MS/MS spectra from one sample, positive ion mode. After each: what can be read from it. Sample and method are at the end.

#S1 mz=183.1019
over 50%: 139.076 [C8H11O2+]	95.086 [C7H11+]	137.096 [C9H13O+]	109.101 [C8H13+]
15 to 50%: 69.034 [C4H5O+]	165.091 [C10H13O2+]	147.081 [C10H11O+]	67.055 [C5H7+]	93.070 [C7H9+]	119.086 [C9H11+]	121.101 [C9H13+]	85.065 [C5H9O+]	113.964	71.049 [C4H7O+]	81.070 [C6H9+]
4 to 15%: 183.102 [precursor]	55.055 [C4H7+]	111.081 [C7H11O+]
Interpretation: Composition C10H15O3+; not identified further. Estimated probability 1.00. Retention 135 s.

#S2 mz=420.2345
over 50%: 126.055 [C6H8NO2+]	72.081 [C4H10N+]	217.155 [C10H21N2O3+]
15 to 50%: 84.044 [C4H6NO+]
4 to 15%: 86.096 [C5H12N+]	70.065 [C4H8N+]	218.158	127.059	204.087 [C8H14NO5+]	118.086 [C5H12NO2+]	120.081 [C8H10N+]
up to 4%: 136.076	73.084	171.149	116.071	138.055	84.081	110.071
Interpretation: Best ion formula, uncertain: C18H34N3O8+. Estimated probability 0.52. Retention 137 s.

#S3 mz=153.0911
over 50%: 107.086 [C8H11+]
15 to 50%: 109.101 [C8H13+]	67.055 [C5H7+]	57.034 [C3H5O+]	125.096 [C8H13O+]	81.070 [C6H9+]	79.054 [C6H7+]
4 to 15%: 113.964	135.081 [C9H11O+]	108.090	109.065 [C7H9O+]	131.974	111.081 [C7H11O+]	91.054 [C7H7+]	153.093	72.937	105.070 [C8H9+]	93.070 [C7H9+]
Interpretation: Composition C9H13O2+; not identified further. Estimated probability 1.00. Retention 159 s.

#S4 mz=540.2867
over 50%: 120.081 [C8H10N+]	86.097 [C5H12N+]
15 to 50%: 280.129 [C13H18N3O4+]	233.165 [C14H21N2O+]	70.065 [C4H8N+]	133.061 [C4H9N2O3+]	261.159 [C15H21N2O2+]
4 to 15%: 263.102 [C13H15N2O4+]	72.081 [C4H10N+]	121.084	215.139 [C10H19N2O3+]	136.076 [C8H10NO+]	116.071 [C5H10NO2+]	74.060 [C3H8NO+]	187.144 [C9H19N2O2+]	267.149 [C17H19N2O+]	84.081 [C5H10N+]	281.132
Interpretation: Composition C28H38N5O6+; not identified further. Likely class: Polypeptides. Estimated probability 0.95. Retention 164 s.

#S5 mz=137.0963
over 50%: 67.055 [C5H7+]	109.101 [C8H13+]
15 to 50%: 91.054 [C7H7+]	81.070 [C6H9+]
4 to 15%: 110.105	69.070 [C5H9+]	68.058	55.055 [C4H7+]	121.040	95.086 [C7H11+]	137.096 [precursor]
up to 4%: 107.086	79.054	56.965	93.070	95.049	122.036	92.057
Interpretation: Composition C9H13O+; not identified further. Estimated probability 0.99. Retention 167 s.

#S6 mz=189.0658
over 50%: 162.055 [C9H8NO2+]
15 to 50%: 189.066 [precursor]
4 to 15%: 163.059
up to 4%: 145.101	163.111	144.045	131.086
Interpretation: Likely formula C10H8N2O2 ([M+H]+, ion C10H9N2O2+). Estimated probability 0.97. Retention 178 s.
Chance of each structure for C10H8N2O2 [M+H]+: 0.09 4-oxo-1H-quinoline-2-carboxamide, NC(=O)c1cc(=O)c2ccccc2[nH]1 | 0.07 8-hydroxyquinoline-2-carboxamide, NC(=O)c1ccc2cccc(O)c2n1 | 0.84 not listed

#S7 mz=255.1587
over 50%: 219.138 [C14H19O2+]	81.070 [C6H9+]
15 to 50%: 95.086 [C7H11+]	173.133 [C13H17+]	201.127 [C14H17O+]	69.070 [C5H9+]	93.070 [C7H9+]	107.086 [C8H11+]	191.143	135.117 [C10H15+]	67.054 [C5H7+]	211.149	237.152	109.102 [C8H13+]	209.136	121.102 [C9H13+]	145.102 [C11H13+]	159.117 [C12H15+]
Interpretation: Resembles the [M+H-H2O]+ spectrum of FA 18:2;O3 (m/z 311.2217); the precursor differs by -C4H8. Ion formula C14H23O4+. The formula is firmer than the structure. Retention 183 s.

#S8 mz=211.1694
over 50%: 121.101 [C9H13+]
15 to 50%: 125.096 [C8H13O+]	57.034 [C3H5O+]	71.049 [C4H7O+]	107.086 [C8H11+]	81.070 [C6H9+]	139.112 [C9H15O+]	193.159 [C13H21O+]	175.149 [C13H19+]	211.173	123.117 [C9H15+]	119.086	93.070 [C7H9+]
4 to 15%: 95.086 [C7H11+]	122.105	147.117 [C11H15+]	135.117 [C10H15+]	167.109
Interpretation: Likely formula C13H22O2 ([M+H]+, ion C13H23O2+). Estimated probability 0.86. Retention 187 s.

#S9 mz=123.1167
over 50%: 81.070 [C6H9+]
15 to 50%: 123.117 [precursor]	79.018
4 to 15%: 88.023	67.055 [C5H7+]	79.054 [C6H7+]	82.073	95.086 [C7H11+]	56.965	95.049
up to 4%: 80.050	96.044	57.070	55.055	83.060	70.013
Interpretation: Composition C9H15+; not identified further. Estimated probability 1.00. Retention 195 s.

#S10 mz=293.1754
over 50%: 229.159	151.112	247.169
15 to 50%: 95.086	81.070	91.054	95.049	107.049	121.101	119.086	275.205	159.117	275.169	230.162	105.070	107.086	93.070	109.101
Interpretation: Unknown. Retention 202 s.

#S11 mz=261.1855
over 50%: 215.179 [C16H23+]
15 to 50%: 261.184 [precursor]	159.117 [C12H15+]	133.101 [C10H13+]	216.183	81.070 [C6H9+]
4 to 15%: 243.174 [C17H23O+]	147.117 [C11H15+]	116.072	145.102 [C11H13+]	83.086 [C6H11+]	107.086 [C8H11+]	179.107 [C11H15O2+]	105.070 [C8H9+]	120.081	109.101 [C8H13+]	124.076	95.086 [C7H11+]
Interpretation: Composition C17H25O2+; not identified further. Estimated probability 1.00. Retention 202 s.

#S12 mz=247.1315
over 50%: 205.086 [C12H13O3+]
15 to 50%: 247.132 [precursor]	206.090
4 to 15%: 124.087	161.096 [C11H13O+]	181.050	219.101 [C13H15O3+]	203.143 [C14H19O+]	163.039 [C9H7O3+]	175.075 [C11H11O2+]
up to 4%: 187.076	177.054	229.122	228.048	201.128	159.080	109.101	133.101
Interpretation: Composition C15H19O3+; not identified further. Estimated probability 1.00. Retention 204 s.

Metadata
Sample origin: Mus musculus
Mass spectrometer: Q-Exactive
Preparation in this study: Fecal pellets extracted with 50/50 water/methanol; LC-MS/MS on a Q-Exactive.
Sample: cage: 4; material: feces; dose: 8 weeks; genotype: LDLR knockout; time: collection 10; latitude and longitude as deposited: 32.84 N, 117.26 W; medium: high-fat diet; extract: 50/50 water/methanol; setting: On counter; treatment: room air control
Study: Mouse Fecal Metabolites
Repository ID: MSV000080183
